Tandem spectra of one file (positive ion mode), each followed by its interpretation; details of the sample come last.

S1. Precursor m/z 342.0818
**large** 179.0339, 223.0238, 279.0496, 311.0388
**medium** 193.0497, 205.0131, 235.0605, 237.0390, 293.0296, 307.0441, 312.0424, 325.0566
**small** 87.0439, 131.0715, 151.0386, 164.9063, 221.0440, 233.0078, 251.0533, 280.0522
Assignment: Composition C14H16NO9+; not identified further. Observed at 2.5 min.
Peak formulas, by exact mass: 325.0566 C14H13O9+ (NH3 lost); 311.0388 C13H11O9+ (CH5N lost); 307.0441 C14H11O8+ (H2O + NH3 lost); 293.0296 C13H9O8+ (CH7NO lost); 279.0496 C13H11O7+ (CH5NO2 lost); 237.0390 C11H9O6+ (C3H7NO3 lost); 235.0605 C12H11O5+ (C2H5NO4 lost); 223.0238 C10H7O6+ (C4H9NO3 lost); 193.0497 C10H9O4+ (C4H7NO5 lost); 179.0339 C9H7O4+ (C5H9NO5 lost)

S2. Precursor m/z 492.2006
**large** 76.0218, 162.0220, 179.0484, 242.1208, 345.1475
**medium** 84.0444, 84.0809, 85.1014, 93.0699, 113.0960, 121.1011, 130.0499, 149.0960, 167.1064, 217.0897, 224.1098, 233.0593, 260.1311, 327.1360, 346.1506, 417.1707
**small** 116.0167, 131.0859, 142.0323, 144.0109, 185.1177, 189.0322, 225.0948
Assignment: C20H34N3O9S+; most likely C20H33N3O9S as [M+H]+. No structure assigned. Class: Carboxylic acids and derivatives. Observed at 2.5 min.
Peak formulas, by exact mass: 417.1707 C18H29N2O7S+ (C2H5NO2 lost); 345.1475 C15H25N2O5S+ (C5H9NO4 lost); 327.1360 C15H23N2O4S+ (C5H11NO5 lost); 260.1311 C12H22NO3S+; 242.1208 C12H20NO2S+; 224.1098 C12H18NOS+; 217.0897 C10H17O3S+; 185.1177 C10H17O3+; 167.1064 C10H15O2+; 162.0220 C5H8NO3S+; 149.0960 C10H13O+; 144.0109 C5H6NO2S+; 142.0323 C6H8NOS+; 131.0859 C10H11+; 130.0499 C5H8NO3+; 121.1011 C9H13+; 116.0167 C4H6NOS+; 113.0960 C7H13O+; 93.0699 C7H9+; 85.1014 C6H13+; 84.0809 C5H10N+; 84.0444 C4H6NO+; 76.0218 C2H6NS+

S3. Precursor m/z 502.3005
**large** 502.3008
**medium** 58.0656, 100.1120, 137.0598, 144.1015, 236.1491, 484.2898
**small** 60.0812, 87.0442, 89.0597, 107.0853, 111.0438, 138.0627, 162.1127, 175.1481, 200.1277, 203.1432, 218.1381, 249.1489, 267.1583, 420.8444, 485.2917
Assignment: Best ion formula, uncertain: C25H44NO9+. Observed at 2.5 min.
Peak formulas, by exact mass: 502.3008 C25H44NO9+ (precursor); 484.2898 C25H42NO8+ (H2O lost); 267.1583 C15H23O4+; 249.1489 C15H21O3+; 236.1491 C10H22NO5+; 162.1127 C7H16NO3+; 144.1015 C7H14NO2+; 137.0598 C8H9O2+; 111.0438 C6H7O2+; 100.1120 C6H14N+; 89.0597 C4H9O2+; 87.0442 C4H7O2+; 60.0812 C3H10N+; 58.0656 C3H8N+

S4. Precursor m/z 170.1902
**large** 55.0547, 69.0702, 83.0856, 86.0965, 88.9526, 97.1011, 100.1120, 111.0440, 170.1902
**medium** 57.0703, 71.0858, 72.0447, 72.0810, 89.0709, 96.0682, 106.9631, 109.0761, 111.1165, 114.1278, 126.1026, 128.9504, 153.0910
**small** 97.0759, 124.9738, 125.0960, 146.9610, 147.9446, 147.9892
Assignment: C11H24N+; most likely C11H23N as [M+H]+. No structure assigned. Observed at 2.6 min.
Peak formulas, by exact mass: 170.1902 C11H24N+ (precursor); 114.1278 C7H16N+ (C4H8 lost); 111.1165 C8H15+ (C3H9N lost); 100.1120 C6H14N+ (C5H10 lost); 97.1011 C7H13+ (C4H11N lost); 86.0965 C5H12N+ (C6H12 lost); 83.0856 C6H11+ (C5H13N lost); 72.0810 C4H10N+ (C7H14 lost); 71.0858 C5H11+ (C6H13N lost); 69.0702 C5H9+ (C6H15N lost); 57.0703 C4H9+ (C7H15N lost); 55.0547 C4H7+ (C7H17N lost)

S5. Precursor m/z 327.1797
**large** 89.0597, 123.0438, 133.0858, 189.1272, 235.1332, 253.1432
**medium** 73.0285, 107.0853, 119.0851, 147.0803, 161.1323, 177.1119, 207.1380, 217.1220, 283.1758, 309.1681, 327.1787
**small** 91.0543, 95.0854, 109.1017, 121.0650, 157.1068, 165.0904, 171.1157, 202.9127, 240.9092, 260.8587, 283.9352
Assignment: Composition C17H27O6+; not identified further. Observed at 2.7 min.
Peak formulas, by exact mass: 327.1787 C17H27O6+ (precursor); 309.1681 C17H25O5+ (H2O lost); 253.1432 C14H21O4+ (C3H6O2 lost); 235.1332 C14H19O3+ (C3H8O3 lost); 217.1220 C14H17O2+ (C3H10O4 lost); 207.1380 C13H19O2+ (C4H8O4 lost); 189.1272 C13H17O+ (C4H10O5 lost); 177.1119 C8H17O4+ (C9H10O2 lost); 165.0904 C10H13O2+ (C7H14O4 lost); 161.1323 C12H17+ (C5H10O6 lost); 147.0803 C10H11O+ (C7H16O5 lost); 133.0858 C6H13O3+ (C11H14O3 lost); 123.0438 C7H7O2+; 121.0650 C8H9O+; 119.0851 C9H11+; 107.0853 C8H11+; 95.0854 C7H11+; 91.0543 C7H7+; 89.0597 C4H9O2+; 73.0285 C3H5O2+

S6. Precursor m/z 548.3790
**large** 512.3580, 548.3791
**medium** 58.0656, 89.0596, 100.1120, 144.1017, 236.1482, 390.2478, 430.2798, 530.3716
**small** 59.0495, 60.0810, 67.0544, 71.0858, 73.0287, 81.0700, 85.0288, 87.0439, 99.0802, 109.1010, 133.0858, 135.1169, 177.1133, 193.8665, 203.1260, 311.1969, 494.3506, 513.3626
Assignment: C28H54NO9+; most likely C28H53NO9 as [M+H]+. No structure assigned. Observed at 2.7 min.
Peak formulas, by exact mass: 548.3791 C28H54NO9+ (precursor); 530.3716 C28H52NO8+ (H2O lost); 512.3580 C28H50NO7+ (2 H2O lost); 430.2798 C22H40NO7+ (C6H14O2 lost); 390.2478 C19H36NO7+ (C9H18O2 lost); 236.1482 C10H22NO5+; 144.1017 C7H14NO2+; 135.1169 C10H15+; 133.0858 C6H13O3+; 109.1010 C8H13+; 100.1120 C6H14N+; 99.0802 C6H11O+; 89.0596 C4H9O2+; 87.0439 C4H7O2+; 85.0288 C4H5O2+; 81.0700 C6H9+; 73.0287 C3H5O2+; 71.0858 C5H11+; 67.0544 C5H7+; 60.0810 C3H10N+; 59.0495 C3H7O+; 58.0656 C3H8N+

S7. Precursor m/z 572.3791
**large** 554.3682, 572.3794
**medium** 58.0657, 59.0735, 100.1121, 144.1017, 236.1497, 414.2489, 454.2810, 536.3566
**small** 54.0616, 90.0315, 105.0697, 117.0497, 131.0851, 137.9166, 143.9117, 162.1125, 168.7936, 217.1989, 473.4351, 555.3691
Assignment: Best ion formula, uncertain: C30H54NO9+. Observed at 2.8 min.
Peak formulas, by exact mass: 572.3794 C30H54NO9+ (precursor); 554.3682 C30H52NO8+ (H2O lost); 536.3566 C30H50NO7+ (2 H2O lost); 454.2810 C24H40NO7+ (C6H14O2 lost); 414.2489 C21H36NO7+ (C9H18O2 lost); 236.1497 C10H22NO5+; 162.1125 C7H16NO3+; 144.1017 C7H14NO2+; 131.0851 C10H11+; 105.0697 C8H9+; 100.1121 C6H14N+; 58.0657 C3H8N+

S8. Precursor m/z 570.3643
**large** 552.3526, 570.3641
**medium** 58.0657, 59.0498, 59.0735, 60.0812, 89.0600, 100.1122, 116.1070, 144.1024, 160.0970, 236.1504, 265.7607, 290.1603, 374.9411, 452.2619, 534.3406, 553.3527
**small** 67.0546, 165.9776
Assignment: C30H52NO9+; most likely C30H51NO9 as [M+H]+. No structure assigned. Observed at 2.9 min.
Peak formulas, by exact mass: 570.3641 C30H52NO9+ (precursor); 552.3526 C30H50NO8+ (H2O lost); 534.3406 C30H48NO7+ (2 H2O lost); 290.1603 C13H24NO6+; 236.1504 C10H22NO5+; 160.0970 C7H14NO3+; 144.1024 C7H14NO2+; 116.1070 C6H14NO+; 100.1122 C6H14N+; 89.0600 C4H9O2+; 67.0546 C5H7+; 60.0812 C3H10N+; 59.0498 C3H7O+; 58.0657 C3H8N+

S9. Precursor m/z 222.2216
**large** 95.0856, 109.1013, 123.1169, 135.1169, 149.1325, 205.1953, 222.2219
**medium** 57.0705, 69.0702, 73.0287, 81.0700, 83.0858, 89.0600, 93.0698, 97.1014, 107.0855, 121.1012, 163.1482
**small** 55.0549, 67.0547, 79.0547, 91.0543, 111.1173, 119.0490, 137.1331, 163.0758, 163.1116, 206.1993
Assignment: Composition C15H28N+; not identified further. Observed at 3.1 min.
Peak formulas, by exact mass: 222.2219 C15H28N+ (precursor); 205.1953 C15H25+ (NH3 lost); 163.1482 C12H19+ (C3H9N lost); 149.1325 C11H17+ (C4H11N lost); 137.1331 C10H17+ (C5H11N lost); 135.1169 C10H15+ (C5H13N lost); 123.1169 C9H15+ (C6H13N lost); 121.1012 C9H13+ (C6H15N lost); 111.1173 C8H15+ (C7H13N lost); 109.1013 C8H13+ (C7H15N lost); 107.0855 C8H11+ (C7H17N lost); 97.1014 C7H13+ (C8H15N lost); 95.0856 C7H11+ (C8H17N lost); 93.0698 C7H9+ (C8H19N lost); 91.0543 C7H7+ (C8H21N lost); 83.0858 C6H11+ (C9H17N lost); 81.0700 C6H9+ (C9H19N lost); 69.0702 C5H9+ (C10H19N lost); 67.0547 C5H7+ (C10H21N lost); 57.0705 C4H9+ (C11H19N lost); 55.0549 C4H7+ (C11H21N lost)

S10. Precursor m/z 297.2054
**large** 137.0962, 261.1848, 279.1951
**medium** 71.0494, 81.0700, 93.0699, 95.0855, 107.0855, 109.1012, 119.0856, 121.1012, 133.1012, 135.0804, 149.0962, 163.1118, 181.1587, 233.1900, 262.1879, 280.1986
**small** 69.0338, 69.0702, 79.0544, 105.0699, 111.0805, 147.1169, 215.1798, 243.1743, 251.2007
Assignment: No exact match. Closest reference: FA 18:2;O3 ([M+H-H2O]+ 311.2217), shifted by -14.0157 (-CH2). Ion formula C17H29O4+. The link is tentative. Observed at 3.1 min.
Peak formulas, by exact mass: 279.1951 C17H27O3+ (H2O lost); 261.1848 C17H25O2+ (2 H2O lost); 243.1743 C17H23O+ (3 H2O lost); 215.1798 C16H23+ (CH6O4 lost); 163.1118 C11H15O+ (C6H14O3 lost); 149.0962 C10H13O+ (C7H16O3 lost); 147.1169 C11H15+ (C6H14O4 lost); 137.0962 C9H13O+ (C8H16O3 lost); 135.0804 C9H11O+ (C8H18O3 lost); 133.1012 C10H13+ (C7H16O4 lost); 121.1012 C9H13+ (C8H16O4 lost); 119.0856 C9H11+ (C8H18O4 lost); 111.0805 C7H11O+ (C10H18O3 lost); 109.1012 C8H13+ (C9H16O4 lost); 107.0855 C8H11+ (C9H18O4 lost); 105.0699 C8H9+ (C9H20O4 lost); 95.0855 C7H11+; 93.0699 C7H9+; 81.0700 C6H9+; 79.0544 C6H7+; 69.0702 C5H9+; 69.0338 C4H5O+

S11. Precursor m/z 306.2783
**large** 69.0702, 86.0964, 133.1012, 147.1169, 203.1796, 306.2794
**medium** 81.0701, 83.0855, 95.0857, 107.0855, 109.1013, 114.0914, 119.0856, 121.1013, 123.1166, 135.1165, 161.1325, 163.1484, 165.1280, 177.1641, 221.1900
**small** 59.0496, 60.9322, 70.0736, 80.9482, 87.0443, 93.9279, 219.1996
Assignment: Composition C20H36NO+; not identified further. Observed at 3.1 min.
Peak formulas, by exact mass: 306.2794 C20H36NO+ (precursor); 221.1900 C15H25O+ (C5H11N lost); 203.1796 C15H23+ (C5H13NO lost); 177.1641 C13H21+ (C7H15NO lost); 165.1280 C11H17O+ (C9H19N lost); 163.1484 C12H19+ (C8H17NO lost); 161.1325 C12H17+ (C8H19NO lost); 147.1169 C11H15+ (C9H21NO lost); 135.1165 C10H15+ (C10H21NO lost); 133.1012 C10H13+ (C10H23NO lost); 123.1166 C9H15+ (C11H21NO lost); 121.1013 C9H13+ (C11H23NO lost); 119.0856 C9H11+ (C11H25NO lost); 114.0914 C6H12NO+ (C14H24 lost); 109.1013 C8H13+ (C12H23NO lost); 107.0855 C8H11+ (C12H25NO lost); 95.0857 C7H11+; 86.0964 C5H12N+; 83.0855 C6H11+; 81.0701 C6H9+; 69.0702 C5H9+; 59.0496 C3H7O+

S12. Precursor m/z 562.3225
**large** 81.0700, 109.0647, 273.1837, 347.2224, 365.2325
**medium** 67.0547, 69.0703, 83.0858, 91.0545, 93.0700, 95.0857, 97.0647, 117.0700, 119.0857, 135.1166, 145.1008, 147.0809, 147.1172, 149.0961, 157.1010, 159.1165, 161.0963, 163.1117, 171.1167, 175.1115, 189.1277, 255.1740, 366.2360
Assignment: C27H48NO11+; most likely C27H44O11 as [M+NH4]+. No structure assigned. Observed at 3.1 min.
Peak formulas, by exact mass: 365.2325 C21H33O5+ (C6H15NO6 lost); 273.1837 C18H25O2+; 255.1740 C18H23O+; 189.1277 C13H17O+; 175.1115 C12H15O+; 171.1167 C13H15+; 163.1117 C11H15O+; 161.0963 C11H13O+; 159.1165 C12H15+; 157.1010 C12H13+; 149.0961 C10H13O+; 147.1172 C11H15+; 147.0809 C10H11O+; 145.1008 C11H13+; 135.1166 C10H15+; 119.0857 C9H11+; 117.0700 C9H9+; 109.0647 C7H9O+; 97.0647 C6H9O+; 95.0857 C7H11+; 93.0700 C7H9+; 91.0545 C7H7+; 83.0858 C6H11+; 81.0700 C6H9+; 69.0703 C5H9+; 67.0547 C5H7+

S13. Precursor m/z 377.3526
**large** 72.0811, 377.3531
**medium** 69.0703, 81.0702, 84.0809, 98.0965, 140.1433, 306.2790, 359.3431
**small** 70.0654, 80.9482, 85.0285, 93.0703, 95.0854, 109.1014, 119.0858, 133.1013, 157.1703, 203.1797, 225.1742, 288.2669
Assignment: C24H45N2O+; most likely C24H44N2O as [M+H]+. No structure assigned. Observed at 3.2 min.
Peak formulas, by exact mass: 377.3531 C24H45N2O+ (precursor); 359.3431 C24H43N2+ (H2O lost); 306.2790 C20H36NO+ (C4H9N lost); 203.1797 C15H23+ (C9H22N2O lost); 157.1703 C9H21N2+; 140.1433 C9H18N+; 133.1013 C10H13+; 119.0858 C9H11+; 109.1014 C8H13+; 98.0965 C6H12N+; 95.0854 C7H11+; 93.0703 C7H9+; 84.0809 C5H10N+; 81.0702 C6H9+; 72.0811 C4H10N+; 70.0654 C4H8N+; 69.0703 C5H9+

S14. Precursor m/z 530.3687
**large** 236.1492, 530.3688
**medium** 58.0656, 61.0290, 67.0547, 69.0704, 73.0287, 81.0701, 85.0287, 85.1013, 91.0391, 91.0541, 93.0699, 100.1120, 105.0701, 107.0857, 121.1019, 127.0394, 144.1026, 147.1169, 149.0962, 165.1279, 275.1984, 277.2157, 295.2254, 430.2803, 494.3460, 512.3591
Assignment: Best ion formula, uncertain: C28H52NO8+. Observed at 3.2 min.
Peak formulas, by exact mass: 530.3688 C28H52NO8+ (precursor); 512.3591 C28H50NO7+ (H2O lost); 494.3460 C28H48NO6+ (2 H2O lost); 430.2803 C22H40NO7+ (C6H12O lost); 295.2254 C18H31O3+; 277.2157 C18H29O2+; 236.1492 C10H22NO5+; 165.1279 C11H17O+; 149.0962 C10H13O+; 147.1169 C11H15+; 144.1026 C7H14NO2+; 127.0394 C6H7O3+; 121.1019 C9H13+; 107.0857 C8H11+; 105.0701 C8H9+; 100.1120 C6H14N+; 93.0699 C7H9+; 91.0541 C7H7+; 91.0391 C3H7O3+; 85.1013 C6H13+; 85.0287 C4H5O2+; 81.0701 C6H9+; 73.0287 C3H5O2+; 69.0704 C5H9+; 67.0547 C5H7+; 61.0290 C2H5O2+; 58.0656 C3H8N+

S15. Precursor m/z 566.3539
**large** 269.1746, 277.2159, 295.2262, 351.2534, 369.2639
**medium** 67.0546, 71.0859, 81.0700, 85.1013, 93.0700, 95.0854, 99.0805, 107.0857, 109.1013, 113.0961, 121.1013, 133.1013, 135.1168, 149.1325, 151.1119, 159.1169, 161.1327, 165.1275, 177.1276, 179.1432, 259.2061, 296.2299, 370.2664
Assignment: C27H52NO11+; most likely C27H48O11 as [M+NH4]+. No structure assigned. Observed at 3.3 min.
Peak formulas, by exact mass: 369.2639 C21H37O5+ (C6H15NO6 lost); 295.2262 C18H31O3+; 277.2159 C18H29O2+; 269.1746 C15H25O4+; 259.2061 C18H27O+; 179.1432 C12H19O+; 177.1276 C12H17O+; 165.1275 C11H17O+; 161.1327 C12H17+; 159.1169 C12H15+; 151.1119 C10H15O+; 149.1325 C11H17+; 135.1168 C10H15+; 133.1013 C10H13+; 121.1013 C9H13+; 113.0961 C7H13O+; 109.1013 C8H13+; 107.0857 C8H11+; 99.0805 C6H11O+; 95.0854 C7H11+; 93.0700 C7H9+; 85.1013 C6H13+; 81.0700 C6H9+; 71.0859 C5H11+; 67.0546 C5H7+

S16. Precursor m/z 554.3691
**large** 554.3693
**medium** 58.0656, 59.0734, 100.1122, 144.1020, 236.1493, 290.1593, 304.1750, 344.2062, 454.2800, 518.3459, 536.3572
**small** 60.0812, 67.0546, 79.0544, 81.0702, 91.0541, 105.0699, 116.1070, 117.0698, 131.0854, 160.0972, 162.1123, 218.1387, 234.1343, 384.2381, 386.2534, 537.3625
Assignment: C30H52NO8+; most likely C30H51NO8 as [M+H]+. No structure assigned. Observed at 3.3 min.
Peak formulas, by exact mass: 554.3693 C30H52NO8+ (precursor); 536.3572 C30H50NO7+ (H2O lost); 518.3459 C30H48NO6+ (2 H2O lost); 454.2800 C24H40NO7+ (C6H12O lost); 386.2534 C20H36NO6+ (C10H16O2 lost); 384.2381 C20H34NO6+ (C10H18O2 lost); 344.2062 C17H30NO6+; 304.1750 C14H26NO6+; 290.1593 C13H24NO6+; 236.1493 C10H22NO5+; 234.1343 C10H20NO5+; 218.1387 C10H20NO4+; 162.1123 C7H16NO3+; 160.0972 C7H14NO3+; 144.1020 C7H14NO2+; 131.0854 C10H11+; 117.0698 C9H9+; 116.1070 C6H14NO+; 105.0699 C8H9+; 100.1122 C6H14N+; 91.0541 C7H7+; 81.0702 C6H9+; 79.0544 C6H7+; 67.0546 C5H7+; 60.0812 C3H10N+; 58.0656 C3H8N+

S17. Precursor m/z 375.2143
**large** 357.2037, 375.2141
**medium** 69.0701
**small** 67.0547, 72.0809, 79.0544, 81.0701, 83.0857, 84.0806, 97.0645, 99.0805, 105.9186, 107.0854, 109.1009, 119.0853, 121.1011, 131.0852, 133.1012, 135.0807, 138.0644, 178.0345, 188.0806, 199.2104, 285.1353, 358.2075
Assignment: C20H32NaO5+; most likely C20H32O5 as [M+Na]+. No structure assigned. Class: Fatty Acyls. Observed at 3.4 min.
Peak formulas, by exact mass: 375.2141 C20H32NaO5+ (precursor); 357.2037 C20H30NaO4+ (H2O lost); 135.0807 C9H11O+; 133.1012 C10H13+; 131.0852 C10H11+; 121.1011 C9H13+; 119.0853 C9H11+; 109.1009 C8H13+; 107.0854 C8H11+; 99.0805 C6H11O+; 97.0645 C6H9O+; 83.0857 C6H11+; 81.0701 C6H9+; 79.0544 C6H7+; 69.0701 C5H9+; 67.0547 C5H7+
Candidates for C20H32O5 [M+Na]+, with the chance of each: 15-keto Prostaglandin E1, CCCCCC(=O)C=CC1C(O)CC(=O)C1CCCCCCC(=O)O, p=30%; PGI2, CCCCCC(O)C=CC1C(O)CC2OC(=CCCCC(=O)O)CC21, p=16%; Prostaglandin H2, CCCCCC(O)C=CC1C2CC(OO2)C1CC=CCCCC(=O)O, p=6%; something else, p=48%

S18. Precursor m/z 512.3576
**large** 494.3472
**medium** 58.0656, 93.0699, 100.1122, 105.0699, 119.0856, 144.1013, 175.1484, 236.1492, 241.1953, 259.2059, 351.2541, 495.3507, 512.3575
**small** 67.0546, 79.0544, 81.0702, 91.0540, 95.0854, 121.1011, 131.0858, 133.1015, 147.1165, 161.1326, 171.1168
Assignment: C28H50NO7+; most likely C28H49NO7 as [M+H]+. No structure assigned. Observed at 3.5 min.
Peak formulas, by exact mass: 512.3575 C28H50NO7+ (precursor); 494.3472 C28H48NO6+ (H2O lost); 351.2541 C21H35O4+ (C7H15NO3 lost); 259.2059 C18H27O+; 241.1953 C18H25+; 236.1492 C10H22NO5+; 175.1484 C13H19+; 171.1168 C13H15+; 161.1326 C12H17+; 147.1165 C11H15+; 144.1013 C7H14NO2+; 133.1015 C10H13+; 119.0856 C9H11+; 105.0699 C8H9+; 100.1122 C6H14N+; 93.0699 C7H9+; 81.0702 C6H9+; 79.0544 C6H7+; 58.0656 C3H8N+

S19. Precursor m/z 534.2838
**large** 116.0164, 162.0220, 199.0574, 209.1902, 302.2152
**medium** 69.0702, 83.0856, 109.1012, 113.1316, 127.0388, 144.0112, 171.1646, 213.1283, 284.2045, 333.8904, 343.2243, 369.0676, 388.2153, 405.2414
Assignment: C24H44N3O8S+; most likely C24H43N3O8S as [M+H]+. No structure assigned. Class: Carboxylic acids and derivatives. Observed at 3.5 min.
Peak formulas, by exact mass: 405.2414 C19H37N2O5S+ (C5H7NO3 lost); 388.2153 C19H34NO5S+ (C5H10N2O3 lost); 343.2243 C17H31N2O5+ (C7H13NO3S lost); 302.2152 C16H32NO2S+; 284.2045 C16H30NOS+; 213.1283 C15H17O+; 209.1902 C14H25O+; 199.0574 C13H11S+; 162.0220 C5H8NO3S+; 144.0112 C5H6NO2S+; 127.0388 C6H7O3+; 116.0164 C4H6NOS+; 113.1316 C8H17+; 109.1012 C8H13+; 83.0856 C6H11+; 69.0702 C5H9+
Candidates for C24H43N3O8S [M+H]+, with the chance of each: CCCCCCCCCCCC(CC(=O)O)SCC(NC(=O)CCC(N)C(=O)O)C(=O)NCC(=O)O (in silico), p=13%; CCCCCCCCCCC(O)C(CC=O)SCC(NC(=O)CCC(N)C(=O)O)C(=O)NCC(=O)O, p=6%; something else, p=81%

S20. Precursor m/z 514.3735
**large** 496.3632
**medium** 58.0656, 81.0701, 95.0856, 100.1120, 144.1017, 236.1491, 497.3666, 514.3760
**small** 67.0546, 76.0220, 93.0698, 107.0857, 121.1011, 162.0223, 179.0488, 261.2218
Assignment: C28H52NO7+; most likely C28H51NO7 as [M+H]+. No structure assigned. Observed at 3.5 min.
Peak formulas, by exact mass: 514.3760 C28H52NO7+ (precursor); 496.3632 C28H50NO6+ (H2O lost); 236.1491 C10H22NO5+; 144.1017 C7H14NO2+; 100.1120 C6H14N+; 95.0856 C7H11+; 81.0701 C6H9+; 67.0546 C5H7+; 58.0656 C3H8N+

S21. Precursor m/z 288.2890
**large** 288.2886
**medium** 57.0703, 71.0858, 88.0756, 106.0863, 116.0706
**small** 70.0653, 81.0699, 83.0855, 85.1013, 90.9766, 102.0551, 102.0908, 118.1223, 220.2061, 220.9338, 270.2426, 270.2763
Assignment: Composition C17H38NO2+; not identified further. Class: Fatty Acyls. Observed at 3.6 min.
Peak formulas, by exact mass: 288.2886 C17H38NO2+ (precursor); 85.1013 C6H13+; 71.0858 C5H11+; 57.0703 C4H9+

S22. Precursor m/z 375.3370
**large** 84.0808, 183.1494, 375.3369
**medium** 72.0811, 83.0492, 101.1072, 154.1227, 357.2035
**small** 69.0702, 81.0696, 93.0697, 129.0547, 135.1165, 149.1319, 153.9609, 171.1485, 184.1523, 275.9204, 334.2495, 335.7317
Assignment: Formula only (level 4): C24H42N2O, [M+H]+. Observed at 3.6 min.
Peak formulas, by exact mass: 375.3369 C24H43N2O+ (precursor); 183.1494 C10H19N2O+ (C14H24 lost); 171.1485 C9H19N2O+; 154.1227 C9H16NO+; 149.1319 C11H17+; 101.1072 C5H13N2+; 84.0808 C5H10N+; 83.0492 C5H7O+; 72.0811 C4H10N+

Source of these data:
Source given for the study: environmental samples
Acquired on: Q Exactive
Preparation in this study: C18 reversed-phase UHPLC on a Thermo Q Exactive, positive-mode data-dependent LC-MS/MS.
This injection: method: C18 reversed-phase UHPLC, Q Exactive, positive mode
Study: EMP 500 Metabolomics
Tags: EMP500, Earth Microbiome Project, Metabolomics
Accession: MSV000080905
